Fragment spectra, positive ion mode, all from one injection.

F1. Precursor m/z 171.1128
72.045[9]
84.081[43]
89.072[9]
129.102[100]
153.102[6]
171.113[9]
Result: Putatively N-alpha-acetyllysine (C8H16N2O3, [M+H-H2O]+): O=C(O)C(CCCCN)N=C(C)O Stereochemistry is not determined. It comes off at 49 s.
Peak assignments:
  m/z 72.045 C3H6NO+ loss of C5H9NO
  m/z 84.081 C5H10N+ loss of C3H5NO2
  m/z 89.072 C3H9N2O+ loss of C5H6O
  m/z 129.102 C6H13N2O+ loss of C2H2O
  m/z 153.102 C8H13N2O+ loss of H2O
  m/z 171.113 C8H15N2O2+ precursor

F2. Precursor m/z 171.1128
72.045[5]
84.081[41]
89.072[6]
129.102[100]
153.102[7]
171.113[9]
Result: Putatively N-alpha-acetyllysine (C8H16N2O3, [M+H-H2O]+): CC(O)=NC(CCCCN)C(=O)O. It comes off at 51 s.
Peak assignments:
  m/z 72.045 C3H6NO+ loss of C5H9NO
  m/z 84.081 C5H10N+ loss of C3H5NO2
  m/z 89.072 C3H9N2O+ loss of C5H6O
  m/z 129.102 C6H13N2O+ loss of C2H2O
  m/z 153.102 C8H13N2O+ loss of H2O
  m/z 171.113 C8H15N2O2+ precursor

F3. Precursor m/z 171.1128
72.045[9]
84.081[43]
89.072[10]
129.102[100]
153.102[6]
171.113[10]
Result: Neutral formula C8H16N2O3 ([M+H-H2O]+); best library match N-alpha-acetyllysine, SMILES CC(O)=NC(CCCCN)C(=O)O. (Organic acids and derivatives / Carboxylic acids and derivatives). It comes off at 53 s.
Peak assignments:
  m/z 72.045 C3H6NO+ loss of C5H9NO
  m/z 84.081 C5H10N+ loss of C3H5NO2
  m/z 89.072 C3H9N2O+ loss of C5H6O
  m/z 129.102 C6H13N2O+ loss of C2H2O
  m/z 153.102 C8H13N2O+ loss of H2O
  m/z 171.113 C8H15N2O2+ precursor

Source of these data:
Organism: Mortierella alpina
MS platform: Q Exactive Plus
Preparation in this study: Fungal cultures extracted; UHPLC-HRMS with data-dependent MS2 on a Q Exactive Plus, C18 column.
Study design: Untargeted metabolomics of environmental fungal strains isolated from the region, grown in culture. Culture medium blanks are included alongside the strains for comparison.
Sample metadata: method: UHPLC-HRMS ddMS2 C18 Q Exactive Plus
Study: environmental fungi dataset 01
